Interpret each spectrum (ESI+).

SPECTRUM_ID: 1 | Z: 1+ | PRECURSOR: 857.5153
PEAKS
> 283.020: 100 (C6H13NaO9P+)
> 575.504: 10 (C37H67O4+)
> 597.482: 7
> 857.515: 6 (C43H79NaO13P+ (precursor))
> 787.053: 5
> 326.233: 5
> 325.682: 5
> 68.967: 5
> 101.922: 4
> 292.076: 4
Call: Ion C43H79NaO13P+, likely [M+Na]+ of C43H79O13P; structure open. Likely class: Glycerophospholipids.

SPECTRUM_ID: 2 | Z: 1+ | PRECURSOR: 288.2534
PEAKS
> 106.086: 100 (C4H12NO2+)
> 88.076: 54 (C4H10NO+)
> 288.253: 30 (C16H34NO3+ (precursor))
> 227.200: 21 (C14H27O2+)
> 70.065: 3
Call: [M+H]+ of C16H33NO3: Lauryl diethanolamide, CCCCCCCCCCCC(=O)N(CCO)CCO, or an isomer much like it.
Structure candidates for C16H33NO3 [M+H]+, most likely first: Lauryl diethanolamide, CCCCCCCCCCCC(=O)N(CCO)CCO 0.16; not listed 0.84

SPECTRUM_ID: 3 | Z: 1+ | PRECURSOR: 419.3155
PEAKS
> 149.024: 100 (C8H5O3+)
> 71.086: 96 (C5H11+)
> 85.101: 54 (C6H13+)
> 57.070: 33 (C4H9+)
> 207.099: 6
> 127.148: 3
> 167.034: 2
> 224.199: 2
Call: The ion is best explained as C26H43O4+.

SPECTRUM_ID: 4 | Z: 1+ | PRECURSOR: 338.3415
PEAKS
> 338.342: 100 (C22H44NO+ (precursor))
> 321.315: 33 (C22H41O+)
> 303.305: 31 (C22H39+)
> 97.101: 28 (C7H13+)
> 83.086: 23 (C6H11+)
> 95.086: 16 (C7H11+)
> 111.117: 16 (C8H15+)
> 135.117: 13 (C10H15+)
> 149.133: 13 (C11H17+)
> 71.086: 13 (C5H11+)
Call: FA 22:1 amide, C22H43NO, [M+H]+ (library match).

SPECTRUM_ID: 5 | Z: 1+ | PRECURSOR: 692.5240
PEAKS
> 184.074: 100 (C5H15NO4P+)
> 398.830: 4
> 653.551: 3
> 465.044: 3
> 275.184: 3
> 140.847: 3
> 102.909: 3
> 262.046: 2
Call: phosphatidylcholine; PC 29:0; C37H74NO8P; [M+H]+. Sum composition; the individual chains are not resolved.

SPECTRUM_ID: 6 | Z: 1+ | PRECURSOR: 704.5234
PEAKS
> 184.074: 100 (C5H15NO4P+)
> 704.523: 3 (C38H75NO8P+ (precursor))
Call: Ion C38H75NO8P+, likely [M+H]+ of C38H74NO8P; structure open.

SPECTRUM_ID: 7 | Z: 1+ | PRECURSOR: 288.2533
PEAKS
> 106.086: 100 (C4H12NO2+)
> 88.076: 45 (C4H10NO+)
> 288.254: 26 (C16H34NO3+ (precursor))
> 227.201: 15 (C14H27O2+)
> 70.065: 2 (C4H8N+)
> 270.242: 2 (C16H32NO2+)
Call: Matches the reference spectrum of Lauryl diethanolamide. Formula C16H33NO3, ion [M+H]+, structure CCCCCCCCCCCC(=O)N(CCO)CCO. Chain isomers are possible.

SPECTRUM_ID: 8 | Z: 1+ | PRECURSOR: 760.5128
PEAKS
> 575.505: 100 (C37H67O4+)
> 184.074: 7
> 121.101: 4 (C9H13+)
> 708.465: 4
> 95.086: 4
> 543.751: 3
> 112.923: 3
> 340.220: 3
> 248.926: 3
> 121.110: 3
Call: phosphatidylserine; PS 34:2; C40H74NO10P; [M+H]+.

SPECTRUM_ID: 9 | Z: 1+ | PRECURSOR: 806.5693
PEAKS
> 184.073: 100 (C5H15NO4P+)
> 524.098: 3
> 622.880: 3
> 182.217: 2
> 421.148: 2
> 520.414: 2
> 559.683: 2
> 493.933: 2
> 522.823: 2
> 514.553: 2
Call: phosphatidylcholine; PC 38:6; C46H80NO8P; [M+H]+.

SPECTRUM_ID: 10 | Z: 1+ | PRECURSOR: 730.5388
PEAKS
> 184.073: 100 (C5H15NO4P+)
> 730.538: 2 (C40H77NO8P+ (precursor))
Call: Ion formula C40H77NO8P+; adduct and structure open.

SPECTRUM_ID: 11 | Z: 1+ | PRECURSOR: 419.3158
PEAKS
> 149.023: 100 (C8H5O3+)
> 71.086: 94 (C5H11+)
> 85.101: 52 (C6H13+)
> 57.070: 32 (C4H9+)
> 127.148: 3
> 167.034: 2
Call: Level 4: C26H43O4+.

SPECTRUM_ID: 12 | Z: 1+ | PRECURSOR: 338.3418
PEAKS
> 338.342: 100 (C22H44NO+ (precursor))
> 321.315: 42 (C22H41O+)
> 303.305: 32 (C22H39+)
> 97.101: 27 (C7H13+)
> 83.086: 26 (C6H11+)
> 111.117: 15 (C8H15+)
> 95.086: 14 (C7H11+)
> 81.070: 13 (C6H9+)
> 57.070: 12 (C4H9+)
> 149.133: 12 (C11H17+)
Call: C22H43NO, seen as [M+H]+: FA 22:1 amide.

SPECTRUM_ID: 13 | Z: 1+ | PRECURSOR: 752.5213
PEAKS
> 184.074: 100
> 569.453: 39
> 146.982: 24 (C2H5NaO4P+)
> 752.515: 11 (C40H76NNaO8P+ (precursor))
> 86.096: 9 (C5H12N+)
> 512.246: 7
> 558.243: 6
> 643.317: 6
> 539.585: 6
> 422.070: 6
Call: Ion formula C40H76NNaO8P+; adduct and structure open.

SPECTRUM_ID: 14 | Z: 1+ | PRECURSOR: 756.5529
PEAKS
> 184.074: 100 (C5H15NO4P+)
> 59.050: 3
> 479.215: 2
> 53.926: 2
Call: Fragments are those of a phosphatidylcholine. Mass fits PC 34:3, C42H78NO8P, as [M+H]+.

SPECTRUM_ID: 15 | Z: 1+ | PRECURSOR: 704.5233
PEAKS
> 184.074: 100 (C5H15NO4P+)
Call: Ion C38H75NO8P+, likely [M+H]+ of C38H74NO8P; structure open.

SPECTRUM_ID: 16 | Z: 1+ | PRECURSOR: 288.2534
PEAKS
> 106.086: 100 (C4H12NO2+)
> 88.076: 53 (C4H10NO+)
> 288.253: 26 (C16H34NO3+ (precursor))
> 227.201: 21 (C14H27O2+)
> 70.065: 3 (C4H8N+)
Call: C16H33NO3, seen as [M+H]+. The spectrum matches Lauryl diethanolamide, CCCCCCCCCCCC(=O)N(CCO)CCO (MSI level 2). Branching and double-bond position are not determined by this spectrum.

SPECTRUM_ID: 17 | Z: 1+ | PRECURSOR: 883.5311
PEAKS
> 283.019: 100 (C6H13NaO9P+)
> 601.518: 7
> 623.497: 6
> 865.443: 6
> 741.041: 5
> 134.099: 5
Call: Ion C45H81NaO13P+, likely [M+Na]+ of C45H81O13P; structure open.

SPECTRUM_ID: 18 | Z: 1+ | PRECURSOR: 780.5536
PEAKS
> 184.074: 100 (C5H15NO4P+)
Call: Lipid: PC 36:5 (C44H78NO8P, [M+H]+).

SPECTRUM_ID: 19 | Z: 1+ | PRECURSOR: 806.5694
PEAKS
> 184.073: 100 (C5H15NO4P+)
> 512.563: 2
> 446.936: 2
> 705.957: 2
> 380.747: 2
> 266.312: 2
> 450.971: 2
Call: Level 3: PC 38:6 | C46H80NO8P | [M+H]+.

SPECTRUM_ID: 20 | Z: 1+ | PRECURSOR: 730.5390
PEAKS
> 184.074: 100 (C5H15NO4P+)
> 730.540: 3 (C40H77NO8P+ (precursor))
> 86.096: 2
Call: Ion formula C40H77NO8P+; adduct and structure open.

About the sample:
Source: Homo sapiens
MS platform: Thermo Q Exactive Orbitrap
Sample metadata: extract: butanol-methanol 1:1; strain: 22Rv1; genotype: THEM6 knockout 1 (CRISPR); material: prostate cancer cells; condition: 22rv1_T6_KO1; chromatography: Reversed phase; Acquity CSH C18 (100 x 2.1mm, 1.7um)
Dataset: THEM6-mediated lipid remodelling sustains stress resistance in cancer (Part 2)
